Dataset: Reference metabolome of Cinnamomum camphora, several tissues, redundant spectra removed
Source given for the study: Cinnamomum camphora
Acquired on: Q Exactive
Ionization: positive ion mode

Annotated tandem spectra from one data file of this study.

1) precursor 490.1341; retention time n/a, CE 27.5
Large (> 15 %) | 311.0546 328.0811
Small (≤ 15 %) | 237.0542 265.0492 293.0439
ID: Composition C23H24NO11+; not identified further.
Annotated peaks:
  237.0542 C15H9O3+
  265.0492 C16H9O4+
  293.0439 C17H9O5+ loss of C6H15NO6
  311.0546 C17H11O6+ loss of C6H13NO5
  328.0811 C17H14NO6+ loss of C6H10O5

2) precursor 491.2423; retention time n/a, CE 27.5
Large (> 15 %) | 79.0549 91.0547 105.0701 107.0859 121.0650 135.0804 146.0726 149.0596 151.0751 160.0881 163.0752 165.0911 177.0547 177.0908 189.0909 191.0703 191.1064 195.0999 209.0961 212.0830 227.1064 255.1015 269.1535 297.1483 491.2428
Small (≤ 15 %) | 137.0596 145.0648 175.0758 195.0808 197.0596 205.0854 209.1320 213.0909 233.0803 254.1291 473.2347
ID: Best ion formula, uncertain: C30H35O6+.
Annotated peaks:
  79.0549 C6H7+
  91.0547 C7H7+
  105.0701 C8H9+
  107.0859 C8H11+
  121.0650 C8H9O+
  135.0804 C9H11O+
  137.0596 C8H9O2+
  145.0648 C10H9O+
  146.0726 C10H10O+•
  149.0596 C9H9O2+
  151.0751 C9H11O2+
  160.0881 C11H12O+•
  163.0752 C10H11O2+
  165.0911 C10H13O2+
  175.0758 C11H11O2+
  177.0547 C10H9O3+
  177.0908 C11H13O2+
  189.0909 C12H13O2+
  191.0703 C11H11O3+
  191.1064 C12H15O2+
  195.0808 C14H11O+
  197.0596 C13H9O2+
  205.0854 C12H13O3+
  209.0961 C15H13O+
  209.1320 C16H17+
  212.0830 C14H12O2+•
  213.0909 C14H13O2+
  227.1064 C15H15O2+
  233.0803 C13H13O4+
  255.1015 C16H15O3+
  269.1535 C18H21O2+
  297.1483 C19H21O3+ loss of C11H14O3
  491.2428 C30H35O6+ precursor

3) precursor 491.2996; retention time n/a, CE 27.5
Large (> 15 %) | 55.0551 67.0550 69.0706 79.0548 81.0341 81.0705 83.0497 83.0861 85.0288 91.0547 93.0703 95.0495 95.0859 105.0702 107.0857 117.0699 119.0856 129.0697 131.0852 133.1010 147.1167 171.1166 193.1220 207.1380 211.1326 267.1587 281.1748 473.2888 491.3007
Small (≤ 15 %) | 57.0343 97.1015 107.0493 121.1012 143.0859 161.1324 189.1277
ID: Composition C28H43O7+; not identified further.
Annotated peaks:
  55.0551 C4H7+
  57.0343 C3H5O+
  67.0550 C5H7+
  69.0706 C5H9+
  79.0548 C6H7+
  81.0341 C5H5O+
  81.0705 C6H9+
  83.0497 C5H7O+
  83.0861 C6H11+
  85.0288 C4H5O2+
  91.0547 C7H7+
  93.0703 C7H9+
  95.0495 C6H7O+
  95.0859 C7H11+
  97.1015 C7H13+
  105.0702 C8H9+
  107.0493 C7H7O+
  107.0857 C8H11+
  117.0699 C9H9+
  119.0856 C9H11+
  121.1012 C9H13+
  129.0697 C10H9+
  131.0852 C10H11+
  133.1010 C10H13+
  143.0859 C11H11+
  147.1167 C11H15+
  161.1324 C12H17+
  171.1166 C13H15+
  189.1277 C13H17O+
  193.1220 C12H17O2+
  207.1380 C13H19O2+
  211.1326 C12H19O3+
  267.1587 C15H23O4+
  281.1748 C16H25O4+
  473.2888 C28H41O6+ loss of H2O
  491.3007 C28H43O7+ precursor

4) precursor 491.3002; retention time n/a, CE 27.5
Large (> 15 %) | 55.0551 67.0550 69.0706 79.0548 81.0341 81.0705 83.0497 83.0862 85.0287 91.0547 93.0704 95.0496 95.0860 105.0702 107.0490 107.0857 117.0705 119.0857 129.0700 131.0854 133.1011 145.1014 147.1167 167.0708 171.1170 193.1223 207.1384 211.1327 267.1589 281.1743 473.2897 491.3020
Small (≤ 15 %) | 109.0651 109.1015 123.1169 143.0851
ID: Composition C28H43O7+; not identified further.
Annotated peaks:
  55.0551 C4H7+
  67.0550 C5H7+
  69.0706 C5H9+
  79.0548 C6H7+
  81.0341 C5H5O+
  81.0705 C6H9+
  83.0497 C5H7O+
  83.0862 C6H11+
  85.0287 C4H5O2+
  91.0547 C7H7+
  93.0704 C7H9+
  95.0496 C6H7O+
  95.0860 C7H11+
  105.0702 C8H9+
  107.0490 C7H7O+
  107.0857 C8H11+
  109.0651 C7H9O+
  109.1015 C8H13+
  117.0705 C9H9+
  119.0857 C9H11+
  123.1169 C9H15+
  129.0700 C10H9+
  131.0854 C10H11+
  133.1011 C10H13+
  143.0851 C11H11+
  145.1014 C11H13+
  147.1167 C11H15+
  167.0708 C9H11O3+
  171.1170 C13H15+
  193.1223 C12H17O2+
  207.1384 C13H19O2+
  211.1327 C12H19O3+
  267.1589 C15H23O4+
  281.1743 C16H25O4+
  473.2897 C28H41O6+ loss of H2O
  491.3020 C28H43O7+ precursor

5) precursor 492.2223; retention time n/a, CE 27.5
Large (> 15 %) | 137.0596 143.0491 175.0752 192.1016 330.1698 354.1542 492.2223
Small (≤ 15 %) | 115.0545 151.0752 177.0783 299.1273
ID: C25H34NO9+; most likely C25H33NO9 as [M+H]+. No structure assigned. Likely class: Isoquinolines and derivatives.
Annotated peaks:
  115.0545 C9H7+
  137.0596 C8H9O2+
  143.0491 C10H7O+
  151.0752 C9H11O2+
  175.0752 C11H11O2+
  177.0783 C10H11NO2+•
  192.1016 C11H14NO2+
  299.1273 C18H19O4+ loss of C7H15NO5
  330.1698 C19H24NO4+ loss of C6H10O5
  354.1542 C17H24NO7+ loss of C8H10O2
  492.2223 C25H34NO9+ precursor

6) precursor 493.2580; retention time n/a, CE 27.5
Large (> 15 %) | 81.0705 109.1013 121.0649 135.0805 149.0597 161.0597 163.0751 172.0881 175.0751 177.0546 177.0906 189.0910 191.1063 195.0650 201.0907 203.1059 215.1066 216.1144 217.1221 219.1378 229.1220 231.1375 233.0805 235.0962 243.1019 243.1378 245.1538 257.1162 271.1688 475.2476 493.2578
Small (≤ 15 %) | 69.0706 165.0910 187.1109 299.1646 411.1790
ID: Composition C30H37O6+; not identified further.
Annotated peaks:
  69.0706 C5H9+
  81.0705 C6H9+
  109.1013 C8H13+
  121.0649 C8H9O+
  135.0805 C9H11O+
  149.0597 C9H9O2+
  161.0597 C10H9O2+
  163.0751 C10H11O2+
  165.0910 C10H13O2+
  172.0881 C12H12O+•
  175.0751 C11H11O2+
  177.0546 C10H9O3+
  177.0906 C11H13O2+
  187.1109 C13H15O+
  189.0910 C12H13O2+
  191.1063 C12H15O2+
  195.0650 C10H11O4+
  201.0907 C13H13O2+
  203.1059 C13H15O2+
  215.1066 C14H15O2+
  216.1144 C14H16O2+•
  217.1221 C14H17O2+
  219.1378 C14H19O2+
  229.1220 C15H17O2+
  231.1375 C15H19O2+
  233.0805 C13H13O4+
  235.0962 C13H15O4+
  243.1019 C15H15O3+
  243.1378 C16H19O2+
  245.1538 C16H21O2+
  271.1688 C18H23O2+
  299.1646 C19H23O3+ loss of C11H14O3
  475.2476 C30H35O5+ loss of H2O
  493.2578 C30H37O6+ precursor

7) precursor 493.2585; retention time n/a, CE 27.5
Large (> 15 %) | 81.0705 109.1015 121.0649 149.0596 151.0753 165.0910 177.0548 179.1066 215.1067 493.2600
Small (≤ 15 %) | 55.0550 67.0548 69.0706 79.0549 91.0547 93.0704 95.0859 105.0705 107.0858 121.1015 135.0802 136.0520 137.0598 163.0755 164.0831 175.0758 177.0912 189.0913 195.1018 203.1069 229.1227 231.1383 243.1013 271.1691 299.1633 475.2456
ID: Composition C30H37O6+; not identified further.
Annotated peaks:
  55.0550 C4H7+
  67.0548 C5H7+
  69.0706 C5H9+
  79.0549 C6H7+
  81.0705 C6H9+
  91.0547 C7H7+
  93.0704 C7H9+
  95.0859 C7H11+
  105.0705 C8H9+
  107.0858 C8H11+
  109.1015 C8H13+
  121.0649 C8H9O+
  121.1015 C9H13+
  135.0802 C9H11O+
  137.0598 C8H9O2+
  149.0596 C9H9O2+
  151.0753 C9H11O2+
  163.0755 C10H11O2+
  165.0910 C10H13O2+
  175.0758 C11H11O2+
  177.0548 C10H9O3+
  177.0912 C11H13O2+
  179.1066 C11H15O2+
  189.0913 C12H13O2+
  195.1018 C11H15O3+
  203.1069 C13H15O2+
  215.1067 C14H15O2+
  229.1227 C15H17O2+
  231.1383 C15H19O2+
  243.1013 C15H15O3+
  271.1691 C18H23O2+
  493.2600 C30H37O6+ precursor

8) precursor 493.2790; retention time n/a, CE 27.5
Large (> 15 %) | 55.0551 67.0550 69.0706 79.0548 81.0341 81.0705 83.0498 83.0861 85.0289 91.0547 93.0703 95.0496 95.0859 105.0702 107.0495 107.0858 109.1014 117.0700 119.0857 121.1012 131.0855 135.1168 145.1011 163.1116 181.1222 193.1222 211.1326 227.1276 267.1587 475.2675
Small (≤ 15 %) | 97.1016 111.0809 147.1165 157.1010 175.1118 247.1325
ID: Best ion formula, uncertain: C27H41O8+.
Annotated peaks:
  55.0551 C4H7+
  67.0550 C5H7+
  69.0706 C5H9+
  79.0548 C6H7+
  81.0341 C5H5O+
  81.0705 C6H9+
  83.0498 C5H7O+
  83.0861 C6H11+
  85.0289 C4H5O2+
  91.0547 C7H7+
  93.0703 C7H9+
  95.0496 C6H7O+
  95.0859 C7H11+
  97.1016 C7H13+
  105.0702 C8H9+
  107.0495 C7H7O+
  107.0858 C8H11+
  109.1014 C8H13+
  111.0809 C7H11O+
  117.0700 C9H9+
  119.0857 C9H11+
  121.1012 C9H13+
  131.0855 C10H11+
  135.1168 C10H15+
  145.1011 C11H13+
  147.1165 C11H15+
  157.1010 C12H13+
  163.1116 C11H15O+
  175.1118 C12H15O+
  181.1222 C11H17O2+
  193.1222 C12H17O2+
  211.1326 C12H19O3+
  227.1276 C12H19O4+
  247.1325 C15H19O3+
  267.1587 C15H23O4+

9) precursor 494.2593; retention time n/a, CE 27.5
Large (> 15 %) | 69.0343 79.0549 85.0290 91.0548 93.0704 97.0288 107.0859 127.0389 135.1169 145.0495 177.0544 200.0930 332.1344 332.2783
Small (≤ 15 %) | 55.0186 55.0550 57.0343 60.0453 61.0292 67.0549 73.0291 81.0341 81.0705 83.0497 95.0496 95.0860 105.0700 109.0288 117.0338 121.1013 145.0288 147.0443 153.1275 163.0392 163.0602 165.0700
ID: C22H40NO11+; most likely C22H36O11 as [M+NH4]+. No structure assigned. Likely class: Prenol lipids.
Annotated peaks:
  55.0186 C3H3O+
  55.0550 C4H7+
  57.0343 C3H5O+
  61.0292 C2H5O2+
  67.0549 C5H7+
  69.0343 C4H5O+
  73.0291 C3H5O2+
  79.0549 C6H7+
  81.0341 C5H5O+
  81.0705 C6H9+
  83.0497 C5H7O+
  85.0290 C4H5O2+
  91.0548 C7H7+
  93.0704 C7H9+
  95.0496 C6H7O+
  95.0860 C7H11+
  97.0288 C5H5O2+
  105.0700 C8H9+
  107.0859 C8H11+
  109.0288 C6H5O2+
  117.0338 C8H5O+
  121.1013 C9H13+
  127.0389 C6H7O3+
  135.1169 C10H15+
  145.0288 C9H5O2+
  145.0495 C6H9O4+
  147.0443 C9H7O2+
  153.1275 C10H17O+
  163.0392 C9H7O3+
  163.0602 C6H11O5+
  165.0700 C13H9+
  177.0544 C10H9O3+
  332.1344 C14H22NO8+ loss of C8H18O3

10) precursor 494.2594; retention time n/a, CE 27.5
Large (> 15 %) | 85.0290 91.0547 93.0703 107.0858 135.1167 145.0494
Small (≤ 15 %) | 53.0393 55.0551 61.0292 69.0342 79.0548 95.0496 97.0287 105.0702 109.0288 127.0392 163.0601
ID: C22H40NO11+; most likely C22H36O11 as [M+NH4]+. No structure assigned. Likely class: Prenol lipids.
Annotated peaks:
  53.0393 C4H5+
  55.0551 C4H7+
  61.0292 C2H5O2+
  69.0342 C4H5O+
  79.0548 C6H7+
  85.0290 C4H5O2+
  91.0547 C7H7+
  93.0703 C7H9+
  95.0496 C6H7O+
  97.0287 C5H5O2+
  105.0702 C8H9+
  107.0858 C8H11+
  109.0288 C6H5O2+
  127.0392 C6H7O3+
  135.1167 C10H15+
  145.0494 C6H9O4+
  163.0601 C6H11O5+

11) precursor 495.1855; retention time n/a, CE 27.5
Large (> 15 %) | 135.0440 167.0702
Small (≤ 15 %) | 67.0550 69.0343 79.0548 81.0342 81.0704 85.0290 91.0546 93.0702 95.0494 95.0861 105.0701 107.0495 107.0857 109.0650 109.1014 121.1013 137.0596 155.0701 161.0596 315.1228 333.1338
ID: Composition C24H31O11+; not identified further.
Annotated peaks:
  67.0550 C5H7+
  69.0343 C4H5O+
  79.0548 C6H7+
  81.0342 C5H5O+
  81.0704 C6H9+
  85.0290 C4H5O2+
  91.0546 C7H7+
  93.0702 C7H9+
  95.0494 C6H7O+
  95.0861 C7H11+
  105.0701 C8H9+
  107.0495 C7H7O+
  107.0857 C8H11+
  109.0650 C7H9O+
  109.1014 C8H13+
  121.1013 C9H13+
  135.0440 C8H7O2+
  137.0596 C8H9O2+
  155.0701 C8H11O3+
  161.0596 C10H9O2+
  167.0702 C9H11O3+
  315.1228 C18H19O5+ loss of C6H12O6
  333.1338 C18H21O6+ loss of C6H10O5

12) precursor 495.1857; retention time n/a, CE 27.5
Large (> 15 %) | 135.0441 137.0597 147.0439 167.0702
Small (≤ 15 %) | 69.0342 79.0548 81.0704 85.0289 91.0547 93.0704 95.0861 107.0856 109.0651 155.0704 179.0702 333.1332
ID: C24H31O11+; most likely C24H30O11 as [M+H]+. No structure assigned.
Annotated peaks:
  69.0342 C4H5O+
  79.0548 C6H7+
  81.0704 C6H9+
  85.0289 C4H5O2+
  91.0547 C7H7+
  93.0704 C7H9+
  95.0861 C7H11+
  107.0856 C8H11+
  109.0651 C7H9O+
  135.0441 C8H7O2+
  137.0597 C8H9O2+
  147.0439 C9H7O2+
  155.0704 C8H11O3+
  167.0702 C9H11O3+
  179.0702 C10H11O3+
  333.1332 C18H21O6+ loss of C6H10O5

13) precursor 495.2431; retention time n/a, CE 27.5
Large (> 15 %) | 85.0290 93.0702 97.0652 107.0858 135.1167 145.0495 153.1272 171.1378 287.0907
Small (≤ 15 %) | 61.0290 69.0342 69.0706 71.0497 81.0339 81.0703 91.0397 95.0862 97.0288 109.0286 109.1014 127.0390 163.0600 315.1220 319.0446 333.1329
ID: Composition C22H39O12+; not identified further.
Annotated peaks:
  61.0290 C2H5O2+
  69.0342 C4H5O+
  69.0706 C5H9+
  71.0497 C4H7O+
  81.0339 C5H5O+
  81.0703 C6H9+
  85.0290 C4H5O2+
  91.0397 C3H7O3+
  93.0702 C7H9+
  95.0862 C7H11+
  97.0288 C5H5O2+
  97.0652 C6H9O+
  107.0858 C8H11+
  109.0286 C6H5O2+
  109.1014 C8H13+
  127.0390 C6H7O3+
  135.1167 C10H15+
  145.0495 C6H9O4+
  153.1272 C10H17O+
  163.0600 C6H11O5+
  171.1378 C10H19O2+

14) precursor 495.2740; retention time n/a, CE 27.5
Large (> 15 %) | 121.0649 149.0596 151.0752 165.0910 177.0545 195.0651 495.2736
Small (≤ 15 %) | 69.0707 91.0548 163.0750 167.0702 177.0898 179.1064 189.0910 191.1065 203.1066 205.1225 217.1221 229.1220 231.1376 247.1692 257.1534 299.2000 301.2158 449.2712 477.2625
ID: Best ion formula, uncertain: C30H39O6+.
Annotated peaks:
  69.0707 C5H9+
  91.0548 C7H7+
  121.0649 C8H9O+
  149.0596 C9H9O2+
  151.0752 C9H11O2+
  163.0750 C10H11O2+
  165.0910 C10H13O2+
  167.0702 C9H11O3+
  177.0545 C10H9O3+
  179.1064 C11H15O2+
  189.0910 C12H13O2+
  191.1065 C12H15O2+
  195.0651 C10H11O4+
  203.1066 C13H15O2+
  205.1225 C13H17O2+
  217.1221 C14H17O2+
  229.1220 C15H17O2+
  231.1376 C15H19O2+
  247.1692 C16H23O2+
  257.1534 C17H21O2+
  299.2000 C20H27O2+ loss of C10H12O4
  301.2158 C20H29O2+ loss of C10H10O4
  477.2625 C30H37O5+ loss of H2O
  495.2736 C30H39O6+ precursor

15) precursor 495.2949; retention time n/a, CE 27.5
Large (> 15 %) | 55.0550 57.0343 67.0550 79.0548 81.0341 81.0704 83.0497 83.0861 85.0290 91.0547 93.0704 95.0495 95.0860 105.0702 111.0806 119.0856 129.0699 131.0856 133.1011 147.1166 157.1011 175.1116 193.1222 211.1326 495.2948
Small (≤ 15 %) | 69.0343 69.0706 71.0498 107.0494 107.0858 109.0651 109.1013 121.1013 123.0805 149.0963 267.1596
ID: Best ion formula, uncertain: C27H43O8+.
Annotated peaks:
  55.0550 C4H7+
  57.0343 C3H5O+
  67.0550 C5H7+
  69.0343 C4H5O+
  69.0706 C5H9+
  71.0498 C4H7O+
  79.0548 C6H7+
  81.0341 C5H5O+
  81.0704 C6H9+
  83.0497 C5H7O+
  83.0861 C6H11+
  85.0290 C4H5O2+
  91.0547 C7H7+
  93.0704 C7H9+
  95.0495 C6H7O+
  95.0860 C7H11+
  105.0702 C8H9+
  107.0494 C7H7O+
  107.0858 C8H11+
  109.0651 C7H9O+
  109.1013 C8H13+
  111.0806 C7H11O+
  119.0856 C9H11+
  121.1013 C9H13+
  123.0805 C8H11O+
  129.0699 C10H9+
  131.0856 C10H11+
  133.1011 C10H13+
  147.1166 C11H15+
  149.0963 C10H13O+
  157.1011 C12H13+
  175.1116 C12H15O+
  193.1222 C12H17O2+
  211.1326 C12H19O3+
  267.1596 C15H23O4+
  495.2948 C27H43O8+ precursor

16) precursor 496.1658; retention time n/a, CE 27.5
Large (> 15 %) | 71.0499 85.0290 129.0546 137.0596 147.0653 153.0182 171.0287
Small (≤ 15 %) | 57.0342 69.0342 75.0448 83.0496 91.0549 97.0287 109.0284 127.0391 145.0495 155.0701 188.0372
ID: C19H30NO14+; most likely C19H26O14 as [M+NH4]+. No structure assigned.
Candidates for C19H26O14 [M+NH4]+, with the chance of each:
  0.09 CC1OC(OCC2OC(OC(=O)c3cc(O)c(O)c(O)c3)C(O)C(O)C2O)C(O)C(O)C1O
  0.05 CC1OC(OC2C(Oc3cc(O)c(C(=O)O)c(O)c3)OC(CO)C(O)C2O)C(O)C(O)C1O
  0.86 not listed
Annotated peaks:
  57.0342 C3H5O+
  69.0342 C4H5O+
  71.0499 C4H7O+
  75.0448 C3H7O2+
  83.0496 C5H7O+
  85.0290 C4H5O2+
  91.0549 C7H7+
  97.0287 C5H5O2+
  109.0284 C6H5O2+
  127.0391 C6H7O3+
  129.0546 C6H9O3+
  137.0596 C8H9O2+
  145.0495 C6H9O4+
  147.0653 C6H11O4+
  153.0182 C7H5O4+
  155.0701 C8H11O3+
  171.0287 C7H7O5+

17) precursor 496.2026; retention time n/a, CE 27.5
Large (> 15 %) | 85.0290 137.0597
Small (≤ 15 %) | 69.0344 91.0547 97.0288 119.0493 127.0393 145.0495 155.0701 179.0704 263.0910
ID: C20H34NO13+; most likely C20H30O13 as [M+NH4]+. No structure assigned. Likely class: Organooxygen compounds.
Annotated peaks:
  69.0344 C4H5O+
  85.0290 C4H5O2+
  91.0547 C7H7+
  97.0288 C5H5O2+
  119.0493 C8H7O+
  127.0393 C6H7O3+
  137.0597 C8H9O2+
  145.0495 C6H9O4+
  155.0701 C8H11O3+
  179.0704 C10H11O3+
  263.0910 C14H15O5+

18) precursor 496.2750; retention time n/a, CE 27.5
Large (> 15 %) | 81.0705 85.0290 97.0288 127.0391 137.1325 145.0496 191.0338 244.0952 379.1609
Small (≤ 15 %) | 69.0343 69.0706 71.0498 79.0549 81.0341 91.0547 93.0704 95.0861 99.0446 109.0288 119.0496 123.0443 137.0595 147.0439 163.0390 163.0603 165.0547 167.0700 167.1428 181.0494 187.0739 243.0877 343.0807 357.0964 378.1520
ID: C22H42NO11+; most likely C22H38O11 as [M+NH4]+. No structure assigned.
Candidates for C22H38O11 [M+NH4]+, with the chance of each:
  0.12 Jasminoside N, CC(C)=CCCC(C)=CCOC1OC(COC2OC(CO)C(O)C(O)C2O)C(O)C(O)C1O
  0.09 C=CC(C)(CCC=C(C)C)OC1OC(CO)C(OC2OC(CO)C(O)C(O)C2O)C(O)C1O
  0.06 CC(C)=CCCC(C)=CCOC1OC(CO)C(OC2OC(CO)C(O)C(O)C2O)C(O)C1O
  0.03 C=CC(C)(CCC=C(C)C)OC1OC(COC2OC(CO)C(O)C(O)C2O)C(O)C(O)C1O (in silico)
  0.70 not listed
Annotated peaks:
  69.0343 C4H5O+
  69.0706 C5H9+
  71.0498 C4H7O+
  79.0549 C6H7+
  81.0341 C5H5O+
  81.0705 C6H9+
  85.0290 C4H5O2+
  91.0547 C7H7+
  93.0704 C7H9+
  95.0861 C7H11+
  97.0288 C5H5O2+
  99.0446 C5H7O2+
  109.0288 C6H5O2+
  119.0496 C8H7O+
  123.0443 C7H7O2+
  127.0391 C6H7O3+
  137.0595 C8H9O2+
  137.1325 C10H17+
  145.0496 C6H9O4+
  147.0439 C9H7O2+
  163.0390 C9H7O3+
  163.0603 C6H11O5+
  165.0547 C9H9O3+
  167.0700 C9H11O3+
  167.1428 C11H19O+
  181.0494 C9H9O4+
  191.0338 C10H7O4+
  244.0952 C11H16O6+•
  379.1609 C16H27O10+ loss of C6H15NO
